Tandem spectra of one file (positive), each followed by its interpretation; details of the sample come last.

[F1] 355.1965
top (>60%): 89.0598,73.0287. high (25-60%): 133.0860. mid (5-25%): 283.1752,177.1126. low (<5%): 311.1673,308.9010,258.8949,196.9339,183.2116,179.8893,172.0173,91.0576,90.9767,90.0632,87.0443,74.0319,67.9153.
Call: Ion C15H31O9+, likely [M+H]+ of C15H30O9; structure open. Elutes at 4 s.
Ranked candidates for C15H30O9 [M+H]+: O=COCCOCCOCCOCCOCCOCCOCCO (in silico) 0.22; not listed 0.78

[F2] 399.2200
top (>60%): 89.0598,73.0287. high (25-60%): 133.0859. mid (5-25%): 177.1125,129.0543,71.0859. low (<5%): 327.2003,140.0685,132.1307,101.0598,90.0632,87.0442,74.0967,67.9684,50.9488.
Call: Ion C17H35O10+, likely [M+H]+ of C17H34O10; structure open. Elutes at 6 s.
Ranked candidates for C17H34O10 [M+H]+: O=COCCOCCOCCOCCOCCOCCOCCOCCO (in silico) 0.17; O=C(O)CCOCCOCCOCCOCCOCCOCCOCCO 0.15; not listed 0.68

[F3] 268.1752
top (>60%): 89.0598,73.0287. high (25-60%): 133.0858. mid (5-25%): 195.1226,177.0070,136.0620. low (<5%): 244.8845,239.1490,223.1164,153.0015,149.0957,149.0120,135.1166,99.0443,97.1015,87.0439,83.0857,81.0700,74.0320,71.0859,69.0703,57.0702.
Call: Composition C11H26NO6+; not identified further. Elutes at 7 s.
Ranked candidates for C11H22O6 [M+NH4]+: 3-[2-[2-[2-(2-hydroxyethoxy)ethoxy]ethoxy]ethoxy]propanal, O=CCCOCCOCCOCCOCCO 0.25; CCOCCOCCOCCOCCOC=O (in silico) 0.06; 2-[2-[2-[2-(oxiran-2-ylmethoxy)ethoxy]ethoxy]ethoxy]ethanol, OCCOCCOCCOCCOCC1CO1 0.03; not listed 0.66

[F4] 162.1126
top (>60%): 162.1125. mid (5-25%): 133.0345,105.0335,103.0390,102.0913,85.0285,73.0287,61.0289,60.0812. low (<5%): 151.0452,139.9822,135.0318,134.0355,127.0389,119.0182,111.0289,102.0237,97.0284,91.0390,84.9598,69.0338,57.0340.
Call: Composition C7H16NO3+; not identified further. Elutes at 15 s.

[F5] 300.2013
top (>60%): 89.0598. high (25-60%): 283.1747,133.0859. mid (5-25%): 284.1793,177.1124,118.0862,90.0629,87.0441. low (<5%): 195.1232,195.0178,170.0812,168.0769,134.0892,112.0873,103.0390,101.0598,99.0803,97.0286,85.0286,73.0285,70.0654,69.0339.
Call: Composition C12H30NO7+; not identified further. Elutes at 21 s.

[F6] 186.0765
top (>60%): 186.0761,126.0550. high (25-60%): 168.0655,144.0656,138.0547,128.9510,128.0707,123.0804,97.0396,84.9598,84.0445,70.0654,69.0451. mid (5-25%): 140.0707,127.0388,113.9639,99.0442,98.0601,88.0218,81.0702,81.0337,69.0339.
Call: Composition C8H12NO4+; not identified further. Elutes at 22 s.
Ranked candidates: CC(=O)NC1=CC(O)C(CO)OC1O as [M+H-H2O]+ 0.05; CC(=O)NC1C2OCC(O2)C(O)C1O as [M+H-H2O]+ 0.04; Alaremycin, C=C(NC(C)=O)C(=O)CCC(=O)O as [M+H]+ 0.03; 2-Acetamidoglucal, CC(=O)NC1=COC(CO)C(O)C1O as [M+H-H2O]+ 0.03; not listed 0.85

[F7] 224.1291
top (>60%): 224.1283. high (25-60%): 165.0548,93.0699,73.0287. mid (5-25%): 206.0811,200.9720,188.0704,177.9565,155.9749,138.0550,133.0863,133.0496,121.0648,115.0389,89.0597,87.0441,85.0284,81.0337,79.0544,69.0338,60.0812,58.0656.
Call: Composition C12H18NO3+; not identified further. Elutes at 22 s.

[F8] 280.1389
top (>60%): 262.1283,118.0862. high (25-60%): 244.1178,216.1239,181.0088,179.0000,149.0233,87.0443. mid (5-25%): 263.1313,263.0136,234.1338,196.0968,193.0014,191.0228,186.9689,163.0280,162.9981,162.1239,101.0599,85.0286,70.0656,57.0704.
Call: Ion C11H22NO7+, likely [M+H]+ of C11H21NO7; structure open. Elutes at 23 s.

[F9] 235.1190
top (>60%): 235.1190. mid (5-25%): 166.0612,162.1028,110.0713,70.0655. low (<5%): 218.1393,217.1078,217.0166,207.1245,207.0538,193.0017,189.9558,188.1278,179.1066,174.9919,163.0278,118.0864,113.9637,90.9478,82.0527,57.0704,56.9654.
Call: C11H14N4O2, [M+H]+: Cyclo(his-pro) or an isomer (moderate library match). C1(=O)C(Cc2cnc[nH]2)NC(=O)C2CCCN12. Elutes at 23 s.

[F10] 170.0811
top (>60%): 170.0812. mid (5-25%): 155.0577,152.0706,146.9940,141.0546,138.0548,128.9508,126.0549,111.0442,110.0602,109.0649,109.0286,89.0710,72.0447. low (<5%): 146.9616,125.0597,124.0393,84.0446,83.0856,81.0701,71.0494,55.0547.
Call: Composition C8H12NO3+; not identified further. Elutes at 23 s.

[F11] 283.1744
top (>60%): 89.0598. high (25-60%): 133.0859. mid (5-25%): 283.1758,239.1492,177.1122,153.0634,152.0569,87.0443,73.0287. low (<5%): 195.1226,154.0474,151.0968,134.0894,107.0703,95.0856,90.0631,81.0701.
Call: Level 2: Hexaethylene glycol | C12H26O7 | [M+H]+ | OCCOCCOCCOCCOCCOCCO May be an in-source fragment of F5. Elutes at 25 s.

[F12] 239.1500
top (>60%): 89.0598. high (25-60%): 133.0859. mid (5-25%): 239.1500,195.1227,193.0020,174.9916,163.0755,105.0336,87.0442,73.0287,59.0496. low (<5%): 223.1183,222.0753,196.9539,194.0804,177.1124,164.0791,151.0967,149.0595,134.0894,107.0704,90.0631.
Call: Composition C10H23O6+; not identified further. May be an in-source fragment. Elutes at 25 s.

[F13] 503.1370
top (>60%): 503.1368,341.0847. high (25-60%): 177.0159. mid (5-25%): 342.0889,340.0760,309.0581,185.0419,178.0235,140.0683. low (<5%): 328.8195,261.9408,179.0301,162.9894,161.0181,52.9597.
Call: Ion C19H28NaO14+, likely [M+Na]+ of C19H28O14; structure open. Elutes at 27 s.
Ranked candidates for C19H28O14 [M+Na]+: COc1cc(O)cc(OC2OC(CO)C(O)C(O)C2O)c1OC1OC(CO)C(O)C(O)C1O (in silico) 0.11; COc1c(OC2OC(CO)C(O)C(O)C2O)ccc(OC2OC(CO)C(O)C(O)C2O)c1O (in silico) 0.04; COc1cc(OC2OC(CO)C(O)C(O)C2O)cc(O)c1OC1OC(CO)C(O)C(O)C1O (in silico) 0.04; not listed 0.81

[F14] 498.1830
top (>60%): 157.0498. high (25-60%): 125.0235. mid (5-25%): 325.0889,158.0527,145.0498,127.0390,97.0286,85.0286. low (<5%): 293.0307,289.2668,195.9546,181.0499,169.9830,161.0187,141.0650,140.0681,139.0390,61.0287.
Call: Ion C19H32NO14+, likely [M+NH4]+ of C19H28O14; structure open. Elutes at 29 s.
Ranked candidates for C19H28O14 [M+NH4]+: COc1cc(OC2OC(COC3OC(CO)C(O)C(O)C3O)C(O)C(O)C2O)cc(O)c1O (in silico) 0.09; COc1c(O)cc(OC2OC(COC3OC(CO)C(O)C(O)C3O)C(O)C(O)C2O)cc1O (in silico) 0.04; not listed 0.87

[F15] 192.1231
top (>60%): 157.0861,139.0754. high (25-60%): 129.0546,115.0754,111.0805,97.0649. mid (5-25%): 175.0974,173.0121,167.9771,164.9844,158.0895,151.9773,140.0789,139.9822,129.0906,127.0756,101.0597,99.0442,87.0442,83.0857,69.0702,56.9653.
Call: Ion C8H18NO4+, likely [M+NH4]+ of C8H14O4; structure open. Elutes at 32 s.

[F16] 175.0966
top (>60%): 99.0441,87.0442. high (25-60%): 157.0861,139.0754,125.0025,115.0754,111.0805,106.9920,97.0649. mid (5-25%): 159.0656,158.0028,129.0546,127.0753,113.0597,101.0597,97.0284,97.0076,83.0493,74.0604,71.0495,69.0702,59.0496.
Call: Composition C8H15O4+; not identified further. Elutes at 37 s.

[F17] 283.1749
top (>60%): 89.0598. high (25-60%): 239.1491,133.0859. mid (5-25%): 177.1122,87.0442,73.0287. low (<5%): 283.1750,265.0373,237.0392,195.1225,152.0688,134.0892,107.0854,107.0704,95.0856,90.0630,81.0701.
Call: Putatively Hexaethylene glycol (C12H26O7, [M+H]+): O(CCO)CCOCCOCCOCCOCCO. Elutes at 46 s.

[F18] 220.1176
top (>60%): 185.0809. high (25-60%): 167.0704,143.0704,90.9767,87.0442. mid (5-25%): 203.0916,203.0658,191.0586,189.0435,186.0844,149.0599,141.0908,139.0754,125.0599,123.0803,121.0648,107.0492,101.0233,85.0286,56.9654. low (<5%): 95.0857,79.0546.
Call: Ion C9H18NO5+, likely [M+NH4]+ of C9H14O5; structure open. Elutes at 48 s.
Ranked candidates for C9H14O5 [M+NH4]+: 3-hydroxy-4-(6-oxooxan-2-yl)butanoic acid, O=C(O)CC(O)CC1CCCC(=O)O1 0.04; 4-oxononanedioic acid, O=C(O)CCCCC(=O)CCC(=O)O 0.04; O=C(O)CCC1CCC(CC(=O)O)O1 (in silico) 0.03; not listed 0.89

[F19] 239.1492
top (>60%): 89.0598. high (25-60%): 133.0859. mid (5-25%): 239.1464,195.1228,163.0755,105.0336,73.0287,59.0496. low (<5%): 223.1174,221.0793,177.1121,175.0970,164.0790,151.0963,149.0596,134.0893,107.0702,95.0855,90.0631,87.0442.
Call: Composition C10H23O6+; not identified further. May be an in-source fragment. Elutes at 55 s.

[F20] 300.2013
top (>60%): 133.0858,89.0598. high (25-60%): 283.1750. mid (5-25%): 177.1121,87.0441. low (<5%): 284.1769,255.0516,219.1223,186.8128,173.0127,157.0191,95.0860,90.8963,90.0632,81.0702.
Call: [M+NH4]+ of C12H26O7: Hexaethylene glycol, OCCOCCOCCOCCOCCOCCO. Elutes at 58 s.
Ranked candidates for C12H26O7 [M+NH4]+: Hexaethylene glycol, OCCOCCOCCOCCOCCOCCO 0.93; not listed 0.07

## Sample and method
Source: Homo sapiens
Instrument: Q Exactive
Sample: time: day 8; method: C18 reverse phase, positive ESI, Q Exactive; extract: ethanol-water (9:1); material: feces
Repository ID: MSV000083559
